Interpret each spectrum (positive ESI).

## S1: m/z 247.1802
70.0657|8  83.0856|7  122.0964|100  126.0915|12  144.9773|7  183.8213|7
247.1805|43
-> Composition C15H23N2O+; not identified further. (p = 0.98). It comes off at 248 s.
Annotated peaks: 70.0657 = C4H8N+; 83.0856 = C6H11+; 122.0964 = C8H12N+; 126.0915 = C7H12NO+; 247.1805 = C15H23N2O+ (precursor)

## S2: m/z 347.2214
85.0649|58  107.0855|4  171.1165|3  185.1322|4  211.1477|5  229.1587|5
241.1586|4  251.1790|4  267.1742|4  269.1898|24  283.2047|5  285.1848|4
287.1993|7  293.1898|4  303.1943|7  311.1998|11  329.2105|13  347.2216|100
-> Likely formula C21H30O4 ([M+H]+, ion C21H31O4+). Class: Steroids and steroid derivatives. (p = 0.95). It comes off at 262 s.
Annotated peaks: 85.0649 = C5H9O+; 107.0855 = C8H11+; 171.1165 = C13H15+; 185.1322 = C14H17+; 211.1477 = C16H19+; 229.1587 = C16H21O+; 241.1586 = C17H21O+; 251.1790 = C19H23+ loss of C2H8O4; 267.1742 = C19H23O+ loss of C2H8O3; 269.1898 = C19H25O+ loss of C2H6O3; 283.2047 = C20H27O+ loss of CH2O2 + H2O; 285.1848 = C19H25O2+ loss of C2H6O2; 287.1993 = C19H27O2+ loss of C2H4O2; 293.1898 = C21H25O+ loss of 3 H2O; 303.1943 = C19H27O3+ loss of C2H4O; 311.1998 = C21H27O2+ loss of 2 H2O; 329.2105 = C21H29O3+ loss of H2O; 347.2216 = C21H31O4+ (precursor)
Candidates for C21H30O4 [M+H]+, with the chance of each: CC(=O)C1CCC2C3=CC(=O)C4CC(O)CCC4(C)C3C(O)CC12C, p=0.11; CC(=O)C1CCC2C3=CC(=O)C4CC(O)C(O)CC4(C)C3CCC12C, p=0.06; CC(=O)C1CCC2C3C(=O)C=C4CC(O)CCC4(C)C3C(O)CC12C, p=0.05; CC(=O)C1CCC2C3CC(O)C4=CC(=O)CC(O)C4(C)C3CCC12C, p=0.04; something else, p=0.74

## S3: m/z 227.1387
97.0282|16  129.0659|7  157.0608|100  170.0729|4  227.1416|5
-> Likely formula C11H18N2O3 ([M+H]+, ion C11H19N2O3+). (p = 1.00). It comes off at 239 s.
Annotated peaks: 97.0282 = C5H5O2+; 129.0659 = C5H9N2O2+ loss of C6H10O; 157.0608 = C6H9N2O3+ loss of C5H10; 227.1416 = C11H19N2O3+ (precursor)
Candidates for C11H18N2O3 [M+H]+, with the chance of each: pentobarbital, CCCC(C)C1(CC)C(=O)NC(=O)NC1=O, p=0.30; 5-ethyl-5-pentan-3-yl-1,3-diazinane-2,4,6-trione, CCC(CC)C1(CC)C(=O)NC(=O)NC1=O, p=0.28; Amobarbital, CCC1(CCC(C)C)C(=O)N=C(O)NC1=O, p=0.04; 5-ethyl-6-hydroxy-1-pentan-2-ylpyrimidine-2,4-dione, CCCC(C)n1c(O)c(CC)c(=O)[nH]c1=O, p=0.03; something else, p=0.35

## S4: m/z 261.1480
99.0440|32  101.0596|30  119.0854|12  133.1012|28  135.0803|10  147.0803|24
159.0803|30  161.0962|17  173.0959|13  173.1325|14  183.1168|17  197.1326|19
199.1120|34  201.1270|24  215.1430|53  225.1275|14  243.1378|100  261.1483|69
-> Likely formula C16H20O3 ([M+H]+, ion C16H21O3+). (p = 0.81). It comes off at 257 s.
Annotated peaks: 99.0440 = C5H7O2+; 101.0596 = C5H9O2+; 119.0854 = C9H11+; 133.1012 = C10H13+; 135.0803 = C9H11O+; 147.0803 = C10H11O+; 159.0803 = C11H11O+; 161.0962 = C11H13O+; 173.0959 = C12H13O+ loss of C4H8O2; 173.1325 = C13H17+ loss of C3H4O3; 183.1168 = C14H15+ loss of C2H6O3; 197.1326 = C15H17+ loss of CH2O2 + H2O; 199.1120 = C14H15O+ loss of C2H6O2; 201.1270 = C14H17O+ loss of C2H4O2; 215.1430 = C15H19O+ loss of CH2O2; 225.1275 = C16H17O+ loss of 2 H2O; 243.1378 = C16H19O2+ loss of H2O; 261.1483 = C16H21O3+ (precursor)
Candidates, with the chance of each: CC(O)C=CC1C=CC(=O)C1=CCCCCCC(=O)O as [M+H-H2O]+, p=0.07; CC=CCC1C=CC(=O)C1=CCC1CCCC(=O)O1 as [M+H]+, p=0.05; something else, p=0.88

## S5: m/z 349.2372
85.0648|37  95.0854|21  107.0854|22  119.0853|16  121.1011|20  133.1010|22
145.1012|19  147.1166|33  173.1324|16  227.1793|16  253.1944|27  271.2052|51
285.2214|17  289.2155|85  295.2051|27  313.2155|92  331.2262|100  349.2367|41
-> Likely formula C21H32O4 ([M+H]+, ion C21H33O4+). Class: Steroids and steroid derivatives. (p = 0.94). It comes off at 245 s.
Annotated peaks: 85.0648 = C5H9O+; 95.0854 = C7H11+; 107.0854 = C8H11+; 119.0853 = C9H11+; 121.1011 = C9H13+; 133.1010 = C10H13+; 145.1012 = C11H13+; 147.1166 = C11H15+; 173.1324 = C13H17+; 227.1793 = C17H23+; 253.1944 = C19H25+ loss of C2H8O4; 271.2052 = C19H27O+ loss of C2H6O3; 285.2214 = C20H29O+ loss of CH2O2 + H2O; 289.2155 = C19H29O2+ loss of C2H4O2; 295.2051 = C21H27O+ loss of 3 H2O; 313.2155 = C21H29O2+ loss of 2 H2O; 331.2262 = C21H31O3+ loss of H2O; 349.2367 = C21H33O4+ (precursor)
Candidates for C21H32O4 [M+H]+, with the chance of each: CC(=O)C1(O)CCC2C3CCC4CC(O)CCC4(C)C3C(=O)CC21C, p=0.35; CC(=O)C1CCC2C3CCC4CC(O)C(O)CC4(C)C3C(=O)CC12C, p=0.09; Alfadolone, CC12CC(=O)C3C(CCC4CC(O)CCC43C)C1CCC2C(=O)CO, p=0.08; CC(=O)C1CCC2C3CCC4CC(=O)C(O)(O)CC4(C)C3CCC12C, p=0.04; CC(=O)C1CCC2C3CCC4CC5(O)CCC4(C)C3(O5)C(O)CC12C, p=0.03; something else, p=0.41

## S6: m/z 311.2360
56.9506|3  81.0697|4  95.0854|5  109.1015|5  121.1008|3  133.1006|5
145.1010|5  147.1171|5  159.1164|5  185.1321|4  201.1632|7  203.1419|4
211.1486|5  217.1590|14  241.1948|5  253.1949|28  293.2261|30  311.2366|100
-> Composition C22H31O+; not identified further. (p = 0.99). It comes off at 270 s.
Annotated peaks: 81.0697 = C6H9+; 95.0854 = C7H11+; 109.1015 = C8H13+; 121.1008 = C9H13+; 133.1006 = C10H13+; 145.1010 = C11H13+; 147.1171 = C11H15+; 159.1164 = C12H15+; 185.1321 = C14H17+; 201.1632 = C15H21+; 211.1486 = C16H19+; 217.1590 = C15H21O+ loss of C7H10; 241.1948 = C18H25+ loss of C4H6O; 253.1949 = C19H25+ loss of C3H6O; 293.2261 = C22H29+ loss of H2O; 311.2366 = C22H31O+ (precursor)

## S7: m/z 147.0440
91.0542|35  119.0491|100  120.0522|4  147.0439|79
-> Composition C9H7O2+; not identified further. May be an in-source fragment. (p = 1.00). It comes off at 231 s.
Annotated peaks: 91.0542 = C7H7+ loss of C2O2; 119.0491 = C8H7O+ loss of CO; 147.0439 = C9H7O2+ (precursor)

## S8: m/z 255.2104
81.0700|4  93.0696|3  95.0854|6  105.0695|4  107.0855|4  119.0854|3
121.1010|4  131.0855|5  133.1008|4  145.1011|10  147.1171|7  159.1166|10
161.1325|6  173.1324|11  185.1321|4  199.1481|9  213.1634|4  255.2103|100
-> Composition C19H27+; not identified further. Class: Steroids and steroid derivatives. (p = 1.00). It comes off at 242 s.
Annotated peaks: 81.0700 = C6H9+; 93.0696 = C7H9+; 95.0854 = C7H11+; 105.0695 = C8H9+; 107.0855 = C8H11+; 119.0854 = C9H11+; 121.1010 = C9H13+; 131.0855 = C10H11+; 133.1008 = C10H13+; 145.1011 = C11H13+; 147.1171 = C11H15+; 159.1166 = C12H15+ loss of C7H12; 161.1325 = C12H17+ loss of C7H10; 173.1324 = C13H17+ loss of C6H10; 185.1321 = C14H17+ loss of C5H10; 199.1481 = C15H19+ loss of C4H8; 213.1634 = C16H21+ loss of C3H6; 255.2103 = C19H27+ (precursor)

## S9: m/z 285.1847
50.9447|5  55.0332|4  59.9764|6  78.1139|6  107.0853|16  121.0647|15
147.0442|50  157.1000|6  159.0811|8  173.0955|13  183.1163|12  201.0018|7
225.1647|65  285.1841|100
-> Composition C19H25O2+; not identified further. (p = 0.99). It comes off at 216 s.
Annotated peaks: 107.0853 = C8H11+; 121.0647 = C8H9O+; 147.0442 = C9H7O2+; 159.0811 = C11H11O+; 173.0955 = C12H13O+; 183.1163 = C14H15+; 225.1647 = C17H21+ loss of C2H4O2; 285.1841 = C19H25O2+ (precursor)

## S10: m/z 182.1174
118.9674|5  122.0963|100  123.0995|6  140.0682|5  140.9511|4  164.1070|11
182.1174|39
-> Likely formula C10H15NO2 ([M+H]+, ion C10H16NO2+). (p = 0.99). It comes off at 247 s.
Annotated peaks: 122.0963 = C8H12N+ loss of C2H4O2; 164.1070 = C10H14NO+ loss of H2O; 182.1174 = C10H16NO2+ (precursor)

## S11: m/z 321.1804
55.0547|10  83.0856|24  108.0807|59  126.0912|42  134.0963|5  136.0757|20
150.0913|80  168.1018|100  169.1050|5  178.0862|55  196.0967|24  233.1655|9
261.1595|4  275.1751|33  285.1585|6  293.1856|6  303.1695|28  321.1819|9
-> Likely formula C17H24N2O4 ([M+H]+, ion C17H25N2O4+). (p = 0.92). It comes off at 221 s.
Annotated peaks: 55.0547 = C4H7+; 83.0856 = C6H11+; 108.0807 = C7H10N+; 126.0912 = C7H12NO+; 134.0963 = C9H12N+; 136.0757 = C8H10NO+; 150.0913 = C9H12NO+; 168.1018 = C9H14NO2+; 178.0862 = C10H12NO2+; 196.0967 = C10H14NO3+; 233.1655 = C14H21N2O+ loss of C3H4O3; 261.1595 = C15H21N2O2+ loss of C2H4O2; 275.1751 = C16H23N2O2+ loss of CH2O2; 285.1585 = C17H21N2O2+ loss of 2 H2O; 293.1856 = C16H25N2O3+ loss of CO; 303.1695 = C17H23N2O3+ loss of H2O; 321.1819 = C17H25N2O4+ (precursor)

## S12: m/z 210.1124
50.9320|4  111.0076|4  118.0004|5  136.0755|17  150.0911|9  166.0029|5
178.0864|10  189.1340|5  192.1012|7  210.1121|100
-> Likely formula C11H15NO3 ([M+H]+, ion C11H16NO3+). (p = 0.87). It comes off at 208 s.
Annotated peaks: 111.0076 = C5H3O3+ loss of C6H13N; 136.0755 = C8H10NO+ loss of C3H6O2; 150.0911 = C9H12NO+ loss of C2H4O2; 178.0864 = C10H12NO2+ loss of CH4O; 192.1012 = C11H14NO2+ loss of H2O; 210.1121 = C11H16NO3+ (precursor)
Candidates for C11H15NO3 [M+H]+, with the chance of each: methyl 4-acetyl-1,2,5-trimethylpyrrole-3-carboxylate, COC(=O)c1c(C(C)=O)c(C)n(C)c1C, p=0.09; methyl multijuguinate, COC(=O)CCCc1ccc(O)c(C)n1, p=0.04; something else, p=0.87

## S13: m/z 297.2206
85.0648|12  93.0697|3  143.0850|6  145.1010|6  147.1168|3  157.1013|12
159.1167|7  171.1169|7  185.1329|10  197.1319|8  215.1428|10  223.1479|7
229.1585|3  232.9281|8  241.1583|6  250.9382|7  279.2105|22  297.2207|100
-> Composition C21H29O+; not identified further. Class: Steroids and steroid derivatives. (p = 0.99). It comes off at 251 s.
Annotated peaks: 85.0648 = C5H9O+; 93.0697 = C7H9+; 143.0850 = C11H11+; 145.1010 = C11H13+; 147.1168 = C11H15+; 157.1013 = C12H13+; 159.1167 = C12H15+; 171.1169 = C13H15+; 185.1329 = C14H17+; 197.1319 = C15H17+; 215.1428 = C15H19O+ loss of C6H10; 223.1479 = C17H19+ loss of C4H10O; 229.1585 = C16H21O+ loss of C5H8; 241.1583 = C17H21O+ loss of C4H8; 279.2105 = C21H27+ loss of H2O; 297.2207 = C21H29O+ (precursor)
Candidates, with the chance of each: CC(=O)C1CCC2C3=CC=C4C=CCCC4(C)C3CCC12C as [M+H]+, p=0.34; 7-Dehydropregnenolone, CC(=O)C1CCC2C3=CC=C4CC(O)CCC4(C)C3CCC12C as [M+H-H2O]+, p=0.18; something else, p=0.48

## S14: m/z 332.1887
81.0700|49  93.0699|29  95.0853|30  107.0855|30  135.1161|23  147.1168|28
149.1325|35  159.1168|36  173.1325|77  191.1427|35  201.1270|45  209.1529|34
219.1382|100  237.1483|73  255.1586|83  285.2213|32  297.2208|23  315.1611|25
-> Composition C16H30NO4S+; not identified further. (p = 0.90). It comes off at 231 s.
Annotated peaks: 81.0700 = C6H9+; 93.0699 = C7H9+; 95.0853 = C7H11+; 107.0855 = C8H11+; 135.1161 = C10H15+; 147.1168 = C11H15+; 149.1325 = C11H17+; 159.1168 = C12H15+; 173.1325 = C13H17+; 191.1427 = C13H19O+; 201.1270 = C14H17O+; 209.1529 = C13H21O2+; 219.1382 = C14H19O2+; 237.1483 = C14H21O3+ loss of C2H9NOS; 255.1586 = C14H23O4+ loss of C2H7NS; 315.1611 = C16H27O4S+ loss of NH3

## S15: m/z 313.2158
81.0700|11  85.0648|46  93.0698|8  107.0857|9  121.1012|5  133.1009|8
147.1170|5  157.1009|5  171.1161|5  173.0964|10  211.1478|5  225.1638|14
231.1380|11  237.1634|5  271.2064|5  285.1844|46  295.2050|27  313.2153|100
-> Composition C21H29O2+; not identified further. Class: Steroids and steroid derivatives. (p = 1.00). It comes off at 215 s.
Annotated peaks: 81.0700 = C6H9+; 85.0648 = C5H9O+; 93.0698 = C7H9+; 107.0857 = C8H11+; 121.1012 = C9H13+; 133.1009 = C10H13+; 147.1170 = C11H15+; 157.1009 = C12H13+; 171.1161 = C13H15+; 173.0964 = C12H13O+; 211.1478 = C16H19+; 225.1638 = C17H21+ loss of C4H8O2; 231.1380 = C15H19O2+ loss of C6H10; 237.1634 = C18H21+ loss of C3H8O2; 271.2064 = C19H27O+ loss of C2H2O; 285.1844 = C19H25O2+ loss of C2H4; 295.2050 = C21H27O+ loss of H2O; 313.2153 = C21H29O2+ (precursor)

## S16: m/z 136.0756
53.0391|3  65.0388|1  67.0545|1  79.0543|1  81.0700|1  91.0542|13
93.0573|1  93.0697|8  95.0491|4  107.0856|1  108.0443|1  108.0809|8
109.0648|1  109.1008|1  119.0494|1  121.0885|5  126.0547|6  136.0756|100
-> Composition C8H10NO+; not identified further. (p = 1.00). It comes off at 206 s.
Annotated peaks: 53.0391 = C4H5+ loss of C4H5NO; 65.0388 = C5H5+ loss of C3H5NO; 67.0545 = C5H7+ loss of C3H3NO; 79.0543 = C6H7+ loss of C2H3NO; 81.0700 = C6H9+ loss of C2HNO; 91.0542 = C7H7+ loss of CH3NO; 93.0697 = C7H9+ loss of HNCO; 95.0491 = C6H7O+ loss of C2H3N; 108.0443 = C6H6NO+ loss of C2H4; 108.0809 = C7H10N+ loss of CO; 109.0648 = C7H9O+ loss of HCN; 119.0494 = C8H7O+ loss of NH3; 136.0756 = C8H10NO+ (precursor)

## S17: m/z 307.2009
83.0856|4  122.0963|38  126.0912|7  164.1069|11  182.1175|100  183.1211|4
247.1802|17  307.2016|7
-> Tentative composition C17H27N2O3+. (p = 0.51). It comes off at 247 s.
Annotated peaks: 83.0856 = C6H11+; 122.0963 = C8H12N+; 126.0912 = C7H12NO+; 164.1069 = C10H14NO+; 182.1175 = C10H16NO2+; 247.1802 = C15H23N2O+ loss of C2H4O2; 307.2016 = C17H27N2O3+ (precursor)

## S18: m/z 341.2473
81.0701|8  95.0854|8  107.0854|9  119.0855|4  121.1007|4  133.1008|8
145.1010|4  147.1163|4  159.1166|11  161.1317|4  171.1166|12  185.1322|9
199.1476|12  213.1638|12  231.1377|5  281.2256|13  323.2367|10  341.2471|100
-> Likely formula C23H36O4 ([M+H-2H2O]+, ion C23H33O2+). Class: Steroids and steroid derivatives. (p = 0.83). It comes off at 275 s.
Annotated peaks: 81.0701 = C6H9+; 95.0854 = C7H11+; 107.0854 = C8H11+; 119.0855 = C9H11+; 121.1007 = C9H13+; 133.1008 = C10H13+; 145.1010 = C11H13+; 147.1163 = C11H15+; 159.1166 = C12H15+; 161.1317 = C12H17+; 171.1166 = C13H15+; 185.1322 = C14H17+; 199.1476 = C15H19+; 213.1638 = C16H21+; 231.1377 = C15H19O2+; 281.2256 = C21H29+ loss of C2H4O2; 323.2367 = C23H31O+ loss of H2O; 341.2471 = C23H33O2+ (precursor)
Candidates for C23H36O4 [M+H-2H2O]+, with the chance of each: CC(CC(=O)O)C1CCC2C3C=CC4CC(O)CCC4(C)C3CC(O)C12C, p=0.08; CC(CC(=O)O)C1C=CC2C3C(O)CC4CC(O)CCC4(C)C3CCC12C (in silico), p=0.03; something else, p=0.89

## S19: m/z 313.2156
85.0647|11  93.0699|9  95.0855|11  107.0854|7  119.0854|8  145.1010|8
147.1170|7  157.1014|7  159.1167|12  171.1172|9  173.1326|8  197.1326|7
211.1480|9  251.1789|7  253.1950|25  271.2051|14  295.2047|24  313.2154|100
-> Composition C21H29O2+; not identified further. (p = 1.00). It comes off at 244 s.
Annotated peaks: 85.0647 = C5H9O+; 93.0699 = C7H9+; 95.0855 = C7H11+; 107.0854 = C8H11+; 119.0854 = C9H11+; 145.1010 = C11H13+; 147.1170 = C11H15+; 157.1014 = C12H13+; 159.1167 = C12H15+; 171.1172 = C13H15+; 173.1326 = C13H17+; 197.1326 = C15H17+; 211.1480 = C16H19+; 251.1789 = C19H23+ loss of C2H6O2; 253.1950 = C19H25+ loss of C2H4O2; 271.2051 = C19H27O+ loss of C2H2O; 295.2047 = C21H27O+ loss of H2O; 313.2154 = C21H29O2+ (precursor)

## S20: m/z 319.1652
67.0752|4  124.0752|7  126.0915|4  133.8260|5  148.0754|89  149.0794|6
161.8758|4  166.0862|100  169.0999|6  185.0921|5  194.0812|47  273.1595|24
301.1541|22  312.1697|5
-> Likely formula C17H22N2O4 ([M+H]+, ion C17H23N2O4+). (p = 0.94). It comes off at 213 s.
Annotated peaks: 124.0752 = C7H10NO+; 126.0915 = C7H12NO+; 148.0754 = C9H10NO+; 166.0862 = C9H12NO2+; 185.0921 = C8H13N2O3+; 194.0812 = C10H12NO3+; 273.1595 = C16H21N2O2+ loss of CH2O2; 301.1541 = C17H21N2O3+ loss of H2O

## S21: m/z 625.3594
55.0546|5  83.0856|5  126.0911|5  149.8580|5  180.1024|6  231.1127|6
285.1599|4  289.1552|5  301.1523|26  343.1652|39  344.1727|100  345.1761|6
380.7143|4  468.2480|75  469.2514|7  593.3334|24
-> Likely formula C34H48N4O7 ([M+H]+, ion C34H49N4O7+). Class: Tetrapyrroles and derivatives. (p = 0.98). It comes off at 232 s.
Annotated peaks: 55.0546 = C4H7+; 83.0856 = C6H11+; 126.0911 = C7H12NO+; 180.1024 = C10H14NO2+; 231.1127 = C13H15N2O2+; 285.1599 = C17H21N2O2+; 289.1552 = C16H21N2O3+; 301.1523 = C14H23NO6+•; 343.1652 = C19H23N2O4+; 344.1727 = C19H24N2O4+•; 468.2480 = C26H34N3O5+; 593.3334 = C33H45N4O6+ loss of CH4O

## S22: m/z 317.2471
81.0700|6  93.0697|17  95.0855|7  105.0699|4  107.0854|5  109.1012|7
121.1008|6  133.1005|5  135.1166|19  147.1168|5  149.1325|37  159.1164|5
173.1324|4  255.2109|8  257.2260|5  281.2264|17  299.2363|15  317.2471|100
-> Composition C21H33O2+; not identified further. Class: Steroids and steroid derivatives. (p = 1.00). It comes off at 266 s.
Annotated peaks: 81.0700 = C6H9+; 93.0697 = C7H9+; 95.0855 = C7H11+; 105.0699 = C8H9+; 107.0854 = C8H11+; 109.1012 = C8H13+; 121.1008 = C9H13+; 133.1005 = C10H13+; 135.1166 = C10H15+; 147.1168 = C11H15+; 149.1325 = C11H17+; 159.1164 = C12H15+; 173.1324 = C13H17+; 255.2109 = C19H27+ loss of C2H6O2; 257.2260 = C19H29+ loss of C2H4O2; 281.2264 = C21H29+ loss of 2 H2O; 299.2363 = C21H31O+ loss of H2O; 317.2471 = C21H33O2+ (precursor)
Candidates for C21H32O2 [M+H]+, with the chance of each: CC(=O)C1=CCC2C3CCC4CC(O)CCC4(C)C3CCC12C, p=0.23; CC(=O)C1CC(=O)C2C3CCC4CCCCC4(C)C3CCC12C, p=0.03; something else, p=0.74

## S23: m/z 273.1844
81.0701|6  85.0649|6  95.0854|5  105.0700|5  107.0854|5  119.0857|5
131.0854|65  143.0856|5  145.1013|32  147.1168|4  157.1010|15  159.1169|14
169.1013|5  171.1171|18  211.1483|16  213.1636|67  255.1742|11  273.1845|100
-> Composition C18H25O2+; not identified further. (p = 1.00). It comes off at 221 s.
Annotated peaks: 81.0701 = C6H9+; 85.0649 = C5H9O+; 95.0854 = C7H11+; 105.0700 = C8H9+; 107.0854 = C8H11+; 119.0857 = C9H11+; 131.0854 = C10H11+; 143.0856 = C11H11+; 145.1013 = C11H13+; 147.1168 = C11H15+; 157.1010 = C12H13+; 159.1169 = C12H15+; 169.1013 = C13H13+; 171.1171 = C13H15+; 211.1483 = C16H19+ loss of C2H6O2; 213.1636 = C16H21+ loss of C2H4O2; 255.1742 = C18H23O+ loss of H2O; 273.1845 = C18H25O2+ (precursor)
Candidates for C18H24O2 [M+H]+, with the chance of each: CC1(CC(=O)O)CCCC2(C)c3ccccc3CCC12 (in silico), p=0.09; COC(=O)C1(C)CCCC2(C)c3ccccc3CCC12, p=0.04; Cc1ccc2c(c1)C1(C)CCCC(C)(C(=O)O)C1CC2, p=0.03; something else, p=0.84

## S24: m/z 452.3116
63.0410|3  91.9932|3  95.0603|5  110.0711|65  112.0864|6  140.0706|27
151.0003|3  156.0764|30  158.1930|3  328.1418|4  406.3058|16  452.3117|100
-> Likely formula C24H41N3O5 ([M+H]+, ion C24H42N3O5+). (p = 0.75). It comes off at 242 s.
Annotated peaks: 95.0603 = C5H7N2+; 110.0711 = C5H8N3+; 112.0864 = C5H10N3+; 140.0706 = C7H10NO2+; 156.0764 = C6H10N3O2+; 406.3058 = C23H40N3O3+ loss of CH2O2; 452.3117 = C24H42N3O5+ (precursor)
Candidates for C24H41N3O5 [M+H]+, with the chance of each: O=C(O)CCCCCCCCCCCCCCCCC(=O)NC(Cc1cnc[nH]1)C(=O)O (in silico), p=0.22; something else, p=0.78

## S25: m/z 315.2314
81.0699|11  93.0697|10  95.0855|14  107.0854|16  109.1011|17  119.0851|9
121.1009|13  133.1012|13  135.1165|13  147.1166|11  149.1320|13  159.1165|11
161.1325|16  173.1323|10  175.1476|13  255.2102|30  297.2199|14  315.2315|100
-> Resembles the [M+H-H2O]+ spectrum of Androsterone (CC12CCC3C(CCC4CC(O)CCC43C)C1CCC2=O, m/z 273.2213); the precursor differs by +C2H2O. That gives C21H31O2+. Most simply an acetyl group added, position undetermined. The formula is firmer than the structure. It comes off at 256 s.
Annotated peaks: 81.0699 = C6H9+; 93.0697 = C7H9+; 95.0855 = C7H11+; 107.0854 = C8H11+; 109.1011 = C8H13+; 119.0851 = C9H11+; 121.1009 = C9H13+; 133.1012 = C10H13+; 135.1165 = C10H15+; 147.1166 = C11H15+; 149.1320 = C11H17+; 159.1165 = C12H15+; 161.1325 = C12H17+; 173.1323 = C13H17+; 175.1476 = C13H19+; 255.2102 = C19H27+ loss of C2H4O2; 315.2315 = C21H31O2+ (precursor)

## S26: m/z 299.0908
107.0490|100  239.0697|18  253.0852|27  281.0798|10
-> Composition C17H15O5+; not identified further. (p = 1.00). It comes off at 211 s.
Annotated peaks: 107.0490 = C7H7O+; 239.0697 = C15H11O3+ loss of C2H4O2; 253.0852 = C16H13O3+ loss of CH2O2; 281.0798 = C17H13O4+ loss of H2O

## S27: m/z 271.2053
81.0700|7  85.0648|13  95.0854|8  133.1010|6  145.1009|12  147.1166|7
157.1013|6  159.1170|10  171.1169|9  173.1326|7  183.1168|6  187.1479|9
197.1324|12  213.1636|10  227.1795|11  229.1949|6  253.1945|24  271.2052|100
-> Composition C19H27O+; not identified further. Class: Steroids and steroid derivatives. (p = 1.00). It comes off at 245 s.
Annotated peaks: 81.0700 = C6H9+; 85.0648 = C5H9O+; 95.0854 = C7H11+; 133.1010 = C10H13+; 145.1009 = C11H13+; 147.1166 = C11H15+; 157.1013 = C12H13+; 159.1170 = C12H15+; 171.1169 = C13H15+; 173.1326 = C13H17+ loss of C6H10O; 183.1168 = C14H15+ loss of C5H12O; 187.1479 = C14H19+ loss of C5H8O; 197.1324 = C15H17+ loss of C4H10O; 213.1636 = C16H21+ loss of C3H6O; 227.1795 = C17H23+ loss of C2H4O; 229.1949 = C17H25+ loss of C2H2O; 253.1945 = C19H25+ loss of H2O; 271.2052 = C19H27O+ (precursor)

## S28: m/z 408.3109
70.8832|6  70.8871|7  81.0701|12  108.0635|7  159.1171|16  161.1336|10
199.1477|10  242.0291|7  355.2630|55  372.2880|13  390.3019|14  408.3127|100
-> Composition C24H42NO4+; not identified further. Class: Steroids and steroid derivatives. (p = 0.98). It comes off at 228 s.
Annotated peaks: 81.0701 = C6H9+; 159.1171 = C12H15+; 199.1477 = C15H19+; 355.2630 = C24H35O2+ loss of 2 H2O + NH3; 408.3127 = C24H42NO4+ (precursor)

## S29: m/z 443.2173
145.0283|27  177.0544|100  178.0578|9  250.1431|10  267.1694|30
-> Composition C24H31N2O6+; not identified further. Class: Cinnamic acids and derivatives. (p = 0.95). It comes off at 217 s.
Annotated peaks: 145.0283 = C9H5O2+; 177.0544 = C10H9O3+; 250.1431 = C14H20NO3+; 267.1694 = C14H23N2O3+

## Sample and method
Sample origin: Rattus
Acquired on: Q Exactive
Preparation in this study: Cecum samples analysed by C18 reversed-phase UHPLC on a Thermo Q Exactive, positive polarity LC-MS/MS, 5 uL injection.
Material: cecum
Method: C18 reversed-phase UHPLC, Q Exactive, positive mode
Title: SEED - Rat Cecum
